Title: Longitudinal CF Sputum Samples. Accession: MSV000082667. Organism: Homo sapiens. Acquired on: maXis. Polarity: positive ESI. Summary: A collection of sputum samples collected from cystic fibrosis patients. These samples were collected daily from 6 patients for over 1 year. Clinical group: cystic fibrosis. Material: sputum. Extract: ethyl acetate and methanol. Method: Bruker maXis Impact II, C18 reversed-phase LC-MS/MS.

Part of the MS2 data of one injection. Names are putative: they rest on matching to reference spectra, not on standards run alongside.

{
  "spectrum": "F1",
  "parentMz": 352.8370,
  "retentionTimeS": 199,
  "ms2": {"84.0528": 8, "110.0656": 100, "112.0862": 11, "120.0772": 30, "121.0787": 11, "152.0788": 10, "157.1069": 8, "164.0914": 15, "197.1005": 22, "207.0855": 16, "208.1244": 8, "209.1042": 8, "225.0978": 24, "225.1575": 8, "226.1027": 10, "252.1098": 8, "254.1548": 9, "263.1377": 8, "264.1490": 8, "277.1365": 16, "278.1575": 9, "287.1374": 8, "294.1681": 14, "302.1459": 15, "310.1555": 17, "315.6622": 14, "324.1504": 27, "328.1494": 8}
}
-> No confident match or formula.

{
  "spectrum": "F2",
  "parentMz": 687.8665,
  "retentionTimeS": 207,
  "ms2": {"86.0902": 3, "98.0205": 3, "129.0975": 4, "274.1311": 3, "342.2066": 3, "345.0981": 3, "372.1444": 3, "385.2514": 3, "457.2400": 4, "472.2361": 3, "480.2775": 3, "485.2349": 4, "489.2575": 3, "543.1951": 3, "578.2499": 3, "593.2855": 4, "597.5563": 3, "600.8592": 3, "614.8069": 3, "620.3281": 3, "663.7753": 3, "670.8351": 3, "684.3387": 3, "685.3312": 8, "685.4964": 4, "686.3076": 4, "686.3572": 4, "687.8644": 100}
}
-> Unassigned.

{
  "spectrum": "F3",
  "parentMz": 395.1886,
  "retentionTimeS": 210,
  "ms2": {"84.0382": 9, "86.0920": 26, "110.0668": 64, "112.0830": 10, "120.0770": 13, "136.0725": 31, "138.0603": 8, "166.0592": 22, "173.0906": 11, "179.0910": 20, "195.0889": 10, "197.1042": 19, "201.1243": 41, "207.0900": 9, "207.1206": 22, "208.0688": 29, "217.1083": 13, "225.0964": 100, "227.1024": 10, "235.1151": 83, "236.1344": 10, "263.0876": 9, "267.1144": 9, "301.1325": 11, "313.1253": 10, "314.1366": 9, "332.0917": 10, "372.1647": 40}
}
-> Unassigned.

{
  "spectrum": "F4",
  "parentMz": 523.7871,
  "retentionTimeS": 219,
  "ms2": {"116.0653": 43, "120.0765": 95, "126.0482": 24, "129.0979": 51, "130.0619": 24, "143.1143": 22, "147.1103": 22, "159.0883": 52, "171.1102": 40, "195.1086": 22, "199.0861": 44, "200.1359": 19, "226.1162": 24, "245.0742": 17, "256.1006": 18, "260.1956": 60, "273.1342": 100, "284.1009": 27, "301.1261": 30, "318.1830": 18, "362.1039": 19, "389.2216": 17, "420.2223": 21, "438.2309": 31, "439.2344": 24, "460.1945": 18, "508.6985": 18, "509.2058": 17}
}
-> No confident match or formula.

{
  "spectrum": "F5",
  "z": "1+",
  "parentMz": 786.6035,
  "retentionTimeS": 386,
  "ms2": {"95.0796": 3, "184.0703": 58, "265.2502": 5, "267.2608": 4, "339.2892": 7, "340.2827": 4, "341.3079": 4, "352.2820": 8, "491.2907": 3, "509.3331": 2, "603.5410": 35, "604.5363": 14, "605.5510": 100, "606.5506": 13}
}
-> Ion formula C44H85NO8P+; adduct and structure open. Likely class: Glycerophospholipids. Confidence 0.98.
Peaks:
  605.5510 C39H73O4+
  604.5363 C35H75NO4P+
  352.2820 C21H38NO3+
  340.2827 C20H38NO3+
  339.2892 C21H39O3+
  265.2502 C18H33O+

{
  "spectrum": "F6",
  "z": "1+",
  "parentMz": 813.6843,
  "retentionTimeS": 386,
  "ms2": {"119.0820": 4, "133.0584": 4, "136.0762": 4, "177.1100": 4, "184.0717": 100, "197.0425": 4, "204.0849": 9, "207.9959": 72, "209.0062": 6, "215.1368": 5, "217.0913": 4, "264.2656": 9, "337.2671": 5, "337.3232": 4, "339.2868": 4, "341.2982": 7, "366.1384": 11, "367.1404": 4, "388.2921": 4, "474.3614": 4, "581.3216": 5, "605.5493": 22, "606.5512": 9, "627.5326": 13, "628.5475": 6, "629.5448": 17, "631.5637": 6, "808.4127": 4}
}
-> [M+H]+ of SM 42:2;O2, C47H93N2O6P (rule-based lipid annotation).
Peaks:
  264.2656 C18H34N+
  215.1368 C10H19N2O3+
  136.0762 C8H10NO+

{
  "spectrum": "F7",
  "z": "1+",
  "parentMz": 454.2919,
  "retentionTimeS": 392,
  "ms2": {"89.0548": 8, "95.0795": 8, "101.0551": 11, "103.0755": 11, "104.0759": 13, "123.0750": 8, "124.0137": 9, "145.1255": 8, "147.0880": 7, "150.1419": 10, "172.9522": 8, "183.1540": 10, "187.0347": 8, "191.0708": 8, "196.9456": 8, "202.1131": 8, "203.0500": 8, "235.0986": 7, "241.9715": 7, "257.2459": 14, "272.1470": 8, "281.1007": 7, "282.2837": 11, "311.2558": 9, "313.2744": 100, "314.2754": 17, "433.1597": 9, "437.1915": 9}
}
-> Level 3: LPE 16:0 | C21H44NO7P | [M+H]+.
Peaks:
  313.2744 C19H37O3+
  311.2558 C19H35O3+
  257.2459 C16H33O2+
  191.0708 C11H11O3+
  187.0347 C4H12O6P+
  103.0755 C5H11O2+

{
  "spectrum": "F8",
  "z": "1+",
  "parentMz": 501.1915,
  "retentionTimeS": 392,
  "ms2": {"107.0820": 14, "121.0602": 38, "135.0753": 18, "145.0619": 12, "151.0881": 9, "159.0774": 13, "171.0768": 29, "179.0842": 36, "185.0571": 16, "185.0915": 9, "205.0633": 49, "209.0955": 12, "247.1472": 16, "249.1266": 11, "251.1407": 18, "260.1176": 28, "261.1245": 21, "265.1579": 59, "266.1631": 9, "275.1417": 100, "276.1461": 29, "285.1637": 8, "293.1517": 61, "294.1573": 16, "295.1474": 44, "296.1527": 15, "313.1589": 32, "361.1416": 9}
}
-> Neutral formula C25H31F3O5S ([M+H]+); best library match Fluticasone propionate, SMILES CCC(=O)OC1(C(=O)SCF)C(C)CC2C3CC(F)C4=CC(=O)C=CC4(C)C3(F)C(O)CC21C.
Peaks:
  261.1245 C19H17O+
  251.1407 C18H19O+
  205.0633 C15H9O+
  185.0571 C10H8F3+
  179.0842 C14H11+

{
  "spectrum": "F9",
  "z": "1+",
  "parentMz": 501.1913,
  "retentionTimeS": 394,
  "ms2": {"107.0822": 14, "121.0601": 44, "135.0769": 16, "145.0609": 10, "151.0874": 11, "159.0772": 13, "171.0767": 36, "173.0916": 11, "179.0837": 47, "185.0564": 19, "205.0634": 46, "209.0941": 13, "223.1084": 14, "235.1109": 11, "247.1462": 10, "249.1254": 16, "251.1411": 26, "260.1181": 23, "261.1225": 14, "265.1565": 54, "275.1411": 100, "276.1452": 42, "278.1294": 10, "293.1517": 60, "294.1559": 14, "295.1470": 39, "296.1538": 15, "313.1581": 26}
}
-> [M+H]+, C25H31F3O5S, CCC(=O)OC1(C(=O)SCF)C(C)CC2C3CC(F)C4=CC(=O)C=CC4(C)C3(F)C(O)CC21C, Fluticasone propionate [level 2].
Peaks:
  265.1565 C19H21O+
  251.1411 C18H19O+
  249.1254 C18H17O+
  247.1462 C19H19+
  209.0941 C15H13O+
  205.0634 C15H9O+
  185.0564 C10H8F3+
  179.0837 C14H11+

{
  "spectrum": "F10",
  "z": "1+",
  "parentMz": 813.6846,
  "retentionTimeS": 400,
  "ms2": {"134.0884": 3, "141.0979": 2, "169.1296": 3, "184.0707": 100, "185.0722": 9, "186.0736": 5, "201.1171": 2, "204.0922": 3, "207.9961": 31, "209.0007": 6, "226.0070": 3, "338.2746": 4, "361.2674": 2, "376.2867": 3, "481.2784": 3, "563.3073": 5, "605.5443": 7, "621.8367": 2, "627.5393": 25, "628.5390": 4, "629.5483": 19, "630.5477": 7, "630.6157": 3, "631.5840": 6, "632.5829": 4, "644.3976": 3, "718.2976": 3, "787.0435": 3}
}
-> [M+H]+ of SM 42:2;O2, C47H93N2O6P (rule-based lipid annotation).
Peaks:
  628.5390 C37H75NO4P+

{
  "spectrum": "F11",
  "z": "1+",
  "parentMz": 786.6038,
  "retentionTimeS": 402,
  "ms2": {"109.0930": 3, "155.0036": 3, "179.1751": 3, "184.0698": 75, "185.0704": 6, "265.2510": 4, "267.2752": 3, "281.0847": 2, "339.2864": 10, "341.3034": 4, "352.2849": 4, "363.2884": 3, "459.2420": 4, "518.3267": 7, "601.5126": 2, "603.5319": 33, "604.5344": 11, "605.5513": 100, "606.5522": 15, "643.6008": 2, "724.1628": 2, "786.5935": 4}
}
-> Ion formula C44H85NO8P+; adduct and structure open. Likely class: Glycerophospholipids. Confidence 0.98.
Peaks:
  786.5935 C44H85NO8P+ (precursor)
  605.5513 C39H73O4+
  603.5319 C39H71O4+
  518.3267 C26H49NO7P+
  352.2849 C21H38NO3+
  339.2864 C21H39O3+
  265.2510 C18H33O+

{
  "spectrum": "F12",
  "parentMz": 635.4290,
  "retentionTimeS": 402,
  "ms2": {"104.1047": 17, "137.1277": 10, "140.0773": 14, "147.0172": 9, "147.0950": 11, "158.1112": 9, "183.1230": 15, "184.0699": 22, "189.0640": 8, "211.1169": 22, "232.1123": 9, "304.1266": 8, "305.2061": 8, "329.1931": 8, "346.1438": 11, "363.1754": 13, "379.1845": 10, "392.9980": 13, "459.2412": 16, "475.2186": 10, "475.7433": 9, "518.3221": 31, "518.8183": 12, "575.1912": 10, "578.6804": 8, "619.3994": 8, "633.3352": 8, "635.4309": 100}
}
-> No annotation.

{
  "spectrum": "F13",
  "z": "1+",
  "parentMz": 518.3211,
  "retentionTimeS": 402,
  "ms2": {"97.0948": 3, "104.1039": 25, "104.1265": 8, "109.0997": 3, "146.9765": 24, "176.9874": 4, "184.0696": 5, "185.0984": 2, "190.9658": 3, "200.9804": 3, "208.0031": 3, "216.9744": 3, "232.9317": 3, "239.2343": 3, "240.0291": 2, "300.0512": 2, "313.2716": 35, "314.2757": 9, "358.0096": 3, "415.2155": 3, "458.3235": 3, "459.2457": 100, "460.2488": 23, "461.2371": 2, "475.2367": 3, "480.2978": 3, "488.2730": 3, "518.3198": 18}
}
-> [M+Na]+ of LPC 16:0, C24H50NO7P. Confidence 0.92.
Peaks:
  518.3198 C24H50NNaO7P+ (precursor)
  459.2457 C21H41NaO7P+
  313.2716 C19H37O3+

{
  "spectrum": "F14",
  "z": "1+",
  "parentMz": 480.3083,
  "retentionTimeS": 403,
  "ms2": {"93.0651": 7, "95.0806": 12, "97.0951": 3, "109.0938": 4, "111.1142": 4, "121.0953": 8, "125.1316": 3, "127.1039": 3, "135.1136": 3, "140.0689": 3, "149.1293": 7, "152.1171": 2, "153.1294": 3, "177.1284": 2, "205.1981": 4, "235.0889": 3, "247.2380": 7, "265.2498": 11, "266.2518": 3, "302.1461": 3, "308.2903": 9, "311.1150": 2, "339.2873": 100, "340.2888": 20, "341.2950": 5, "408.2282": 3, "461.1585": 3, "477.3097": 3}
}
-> Lipid: LPE 18:1 (C23H46NO7P, [M+H]+).
Peaks:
  339.2873 C21H39O3+
  265.2498 C18H33O+

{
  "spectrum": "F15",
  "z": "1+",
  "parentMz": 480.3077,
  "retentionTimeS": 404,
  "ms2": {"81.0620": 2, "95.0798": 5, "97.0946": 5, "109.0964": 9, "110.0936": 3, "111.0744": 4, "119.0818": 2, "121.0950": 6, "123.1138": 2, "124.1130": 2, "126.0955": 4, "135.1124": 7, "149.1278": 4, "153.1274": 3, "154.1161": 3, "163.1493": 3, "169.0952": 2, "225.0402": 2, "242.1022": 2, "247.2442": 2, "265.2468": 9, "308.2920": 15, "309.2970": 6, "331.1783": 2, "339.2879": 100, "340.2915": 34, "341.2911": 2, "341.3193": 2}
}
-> [M+H]+ of LPE 18:1, C23H46NO7P (rule-based lipid annotation).
Peaks:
  339.2879 C21H39O3+
  308.2920 C20H38NO+

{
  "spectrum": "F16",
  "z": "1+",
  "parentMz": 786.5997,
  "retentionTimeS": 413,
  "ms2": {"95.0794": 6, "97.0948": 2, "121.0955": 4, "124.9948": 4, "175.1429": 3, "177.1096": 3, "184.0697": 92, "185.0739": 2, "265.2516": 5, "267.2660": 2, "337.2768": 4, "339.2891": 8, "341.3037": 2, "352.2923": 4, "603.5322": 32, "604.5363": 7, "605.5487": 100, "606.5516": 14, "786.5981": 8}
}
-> Ion formula C44H85NO8P+; adduct and structure open. Likely class: Glycerophospholipids. Confidence 0.98.
Peaks:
  786.5981 C44H85NO8P+ (precursor)
  605.5487 C39H73O4+
  603.5322 C39H71O4+
  339.2891 C21H39O3+
  265.2516 C18H33O+

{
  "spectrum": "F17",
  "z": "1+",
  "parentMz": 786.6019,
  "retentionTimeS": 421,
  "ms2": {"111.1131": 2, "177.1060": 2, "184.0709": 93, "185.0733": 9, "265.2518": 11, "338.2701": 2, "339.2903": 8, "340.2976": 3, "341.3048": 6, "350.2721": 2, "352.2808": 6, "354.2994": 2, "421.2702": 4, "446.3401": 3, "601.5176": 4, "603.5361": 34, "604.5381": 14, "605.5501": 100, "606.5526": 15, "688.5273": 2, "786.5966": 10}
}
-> [M+H]+ of PC 36:2, C44H84NO8P (rule-based lipid annotation).
Peaks:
  786.5966 C44H85NO8P+ (precursor)
  605.5501 C39H73O4+
  603.5361 C39H71O4+
  352.2808 C21H38NO3+
  341.3048 C21H41O3+
  339.2903 C21H39O3+
  265.2518 C18H33O+

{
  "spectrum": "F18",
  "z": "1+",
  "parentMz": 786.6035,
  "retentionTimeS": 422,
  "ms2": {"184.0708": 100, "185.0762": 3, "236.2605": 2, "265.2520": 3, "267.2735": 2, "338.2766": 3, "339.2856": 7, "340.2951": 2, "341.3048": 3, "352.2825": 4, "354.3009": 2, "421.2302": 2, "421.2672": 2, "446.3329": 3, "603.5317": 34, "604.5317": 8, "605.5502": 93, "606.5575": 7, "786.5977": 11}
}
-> PC 36:2, C44H84NO8P, [M+H]+; phosphatidylcholine by its class-specific fragments.
Peaks:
  786.5977 C44H85NO8P+ (precursor)
  605.5502 C39H73O4+
  604.5317 C38H70NO4+
  603.5317 C39H71O4+
  352.2825 C21H38NO3+
  339.2856 C21H39O3+

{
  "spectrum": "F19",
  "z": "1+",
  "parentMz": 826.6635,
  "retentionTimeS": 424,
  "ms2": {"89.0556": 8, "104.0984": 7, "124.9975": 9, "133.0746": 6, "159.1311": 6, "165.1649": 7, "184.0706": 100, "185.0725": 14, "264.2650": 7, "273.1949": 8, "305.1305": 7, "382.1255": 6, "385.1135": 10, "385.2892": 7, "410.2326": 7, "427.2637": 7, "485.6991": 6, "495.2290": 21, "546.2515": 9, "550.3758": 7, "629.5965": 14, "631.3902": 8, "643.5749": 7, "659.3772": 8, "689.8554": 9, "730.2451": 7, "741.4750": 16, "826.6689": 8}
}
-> Lipid: PC O-40:3 (C48H92NO7P, [M+H]+). Only the total of carbons and double bonds is known.
Peaks:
  826.6689 C48H93NO7P+ (precursor)
  165.1649 C12H21+

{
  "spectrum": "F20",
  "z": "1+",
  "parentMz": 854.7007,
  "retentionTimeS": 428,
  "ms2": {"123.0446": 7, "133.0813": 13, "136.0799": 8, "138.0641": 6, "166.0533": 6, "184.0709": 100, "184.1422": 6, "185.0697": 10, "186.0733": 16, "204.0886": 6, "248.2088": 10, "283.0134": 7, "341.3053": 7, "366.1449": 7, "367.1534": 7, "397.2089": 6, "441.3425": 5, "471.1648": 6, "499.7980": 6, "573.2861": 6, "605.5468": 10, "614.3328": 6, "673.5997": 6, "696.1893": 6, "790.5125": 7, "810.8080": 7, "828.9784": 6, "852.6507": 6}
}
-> [M+H]+ of PC O-42:3, C50H96NO7P (rule-based lipid annotation).
Peaks:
  605.5468 C39H73O4+
  341.3053 C21H41O3+
  123.0446 C7H7O2+
